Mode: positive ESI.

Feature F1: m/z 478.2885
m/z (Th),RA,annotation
81.073,15,
91.055,8,C7H7+
93.070,22,C7H9+
95.086,19,C7H11+
97.104,6,
105.069,7,
106.047,6,
107.086,12,C8H11+
109.102,26,C8H13+
111.080,11,C7H11O+
123.078,6,
123.118,11,
126.021,6,
135.113,5,
137.133,13,C10H17+
139.110,9,
147.119,12,
161.131,8,
163.146,8,
171.137,6,
175.142,13,
182.048,7,
184.073,15,
185.132,5,C14H17+
187.145,6,
217.192,5,
219.211,6,C16H27+
233.955,6,
256.194,6,
263.235,7,
303.124,5,
306.276,8,
307.275,7,
337.273,100,C21H37O3+ (loss of C2H8NO4P)
338.272,21,
462.276,7,
Annotation: Composition C23H45NO7P+; not identified further. Class: Glycerophospholipids. Estimated probability 0.99. Elutes at 375 s.

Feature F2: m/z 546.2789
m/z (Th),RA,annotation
86.097,5,C5H12N+
88.043,4,
91.056,6,
95.087,6,C7H11+
98.985,11,H4O4P+
104.108,17,
105.070,6,C8H9+
106.050,6,C3H8NO3+
119.085,6,C9H11+
125.003,6,
129.054,5,C6H9O3+
133.100,7,
143.085,4,C11H11+
155.010,7,C3H8O5P+
161.133,5,C12H17+
171.117,6,C13H15+
173.019,11,
175.147,5,
184.073,100,
185.076,7,
185.133,4,C14H17+
203.178,12,
204.182,4,
269.224,7,
361.273,21,C23H37O3+ (loss of C3H8NO6P)
362.275,7,
374.267,5,
Annotation: Likely formula C26H44NO9P ([M+H]+, ion C26H45NO9P+). Class: Glycerophospholipids. Estimated probability 0.93. Elutes at 389 s.

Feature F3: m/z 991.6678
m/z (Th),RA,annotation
104.108,4,C5H14NO+
184.073,100,
185.078,7,
484.258,5,
496.339,80,
497.339,8,
497.376,4,
498.344,7,
499.354,4,
518.323,18,
519.307,6,
520.339,4,
991.675,15,C48H101N2O14P2+ precursor
Annotation: Composition C48H101N2O14P2+; not identified further. Class: Glycerophospholipids. Estimated probability 0.98. Elutes at 390 s.

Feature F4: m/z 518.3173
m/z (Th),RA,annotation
86.098,5,C5H12N+
104.108,12,C5H14NO+
124.997,5,
146.982,35,C2H5NaO4P+
184.073,100,
185.075,6,
313.272,40,C19H37O3+
314.279,9,
337.269,6,
459.243,17,
Annotation: Composition C24H50NNaO7P+; not identified further. Estimated probability 1.00. Elutes at 391 s.

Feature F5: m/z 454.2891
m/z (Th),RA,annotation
95.086,8,C7H11+
109.100,6,
184.075,13,
282.278,20,C18H36NO+ (loss of C3H9O6P)
283.285,6,
313.217,4,C14H34O5P+ (loss of C7H11NO2)
313.272,100,C19H37O3+ (loss of C2H8NO4P)
314.276,24,
Annotation: Composition C21H45NO7P+; not identified further. Estimated probability 1.00. Elutes at 392 s.

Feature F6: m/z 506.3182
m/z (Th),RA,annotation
86.096,11,C5H12N+
104.107,59,C5H14NO+
105.066,4,
125.000,20,C2H6O4P+
163.039,4,C9H7O3+
173.001,4,C6H6O4P+
181.022,5,
184.074,100,
185.075,9,
240.098,7,
277.211,4,
Annotation: lysophosphatidylcholine; LPC 17:2; C25H48NO7P; [M+H]+. The chain is known only by its carbons and double bonds. Elutes at 414 s.

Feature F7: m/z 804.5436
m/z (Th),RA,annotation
104.105,5,
109.112,4,
111.103,5,
129.091,5,C7H13O2+
146.980,17,
163.126,5,
184.073,100,
214.144,4,C11H20NO3+
284.008,4,
287.045,4,C15H12O4P+
305.087,5,
421.091,4,
443.196,5,
480.114,4,
524.446,4,
599.499,6,
610.455,4,
621.482,16,
622.484,7,
745.474,11,
773.516,4,C45H74O8P+ (loss of CH5N)
804.547,9,C46H79NO8P+ precursor
Annotation: Lipid PC 38:7 (C46H78NO8P, [M+H]+); chains and positions are not fixed. Estimated probability 0.90. Elutes at 469 s.

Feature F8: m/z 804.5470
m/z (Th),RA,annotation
146.981,24,C2H5NaO4P+
184.072,100,
621.482,22,
622.506,8,
745.469,16,
746.491,4,
804.553,34,C44H80NNaO8P+ precursor
Annotation: Composition C44H80NNaO8P+; not identified further. Estimated probability 0.98. Elutes at 492 s.

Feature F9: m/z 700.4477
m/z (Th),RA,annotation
146.979,9,
149.135,4,
184.073,100,
185.076,5,
325.204,5,
495.399,6,C30H56O3P+
517.386,26,
518.388,12,
519.389,7,
641.382,12,C32H59NaO9P+ (loss of C3H9N)
642.381,10,
700.456,8,C35H68NNaO9P+ precursor
Annotation: Composition C35H68NNaO9P+; not identified further. Estimated probability 0.98. Elutes at 503 s.

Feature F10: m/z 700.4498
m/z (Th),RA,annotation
86.100,9,
95.089,6,
109.065,6,C7H9O+
109.103,8,
123.113,5,
146.980,19,C3HNO6+•
147.985,5,
164.988,5,
173.082,4,C8H13O4+
184.072,100,
202.124,6,C13H16NO+
224.136,7,
293.223,5,
333.188,4,
337.270,9,C19H38NaO3+
339.288,6,
357.101,4,
456.192,5,
517.388,42,
518.384,23,C29H53NNaO5+ (loss of C6H15O4P)
519.397,7,
641.379,36,C32H59NaO9P+ (loss of C3H9N)
642.369,11,
698.322,4,
Annotation: Composition C35H68NNaO9P+; not identified further. Estimated probability 0.98. Elutes at 505 s.

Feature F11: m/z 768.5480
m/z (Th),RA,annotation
92.059,6,
103.075,14,C5H11O2+
123.042,8,
133.084,23,
135.002,11,
138.099,7,
146.983,18,
147.100,9,
159.139,14,C9H19O2+
165.175,6,
175.136,9,
177.107,12,
184.073,100,
185.076,18,
191.128,17,C9H19O4+
203.162,12,
203.179,12,C15H23+
205.143,19,C10H21O4+
212.157,6,
235.156,19,C11H23O5+
269.210,10,C16H29O3+
270.981,6,
305.219,7,
307.220,6,
309.124,6,C16H22O4P+
310.205,7,
311.142,9,
319.150,6,
330.287,6,
341.304,44,C21H41O3+
342.309,16,
487.323,8,
627.536,61,C41H71O4+ (loss of C2H8NO4P)
628.535,27,
629.542,14,
764.505,7,
Annotation: Composition C43H79NO8P+; not identified further. Estimated probability 0.98. Elutes at 591 s.

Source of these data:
Species: Mus musculus
Acquired on: maXis 4G
Preparation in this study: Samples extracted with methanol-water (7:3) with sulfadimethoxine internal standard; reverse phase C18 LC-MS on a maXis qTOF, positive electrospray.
Material: blood
Extract: methanol-water (7:3)
Treatment: vehicle
Project: Bile acids gavage experiment
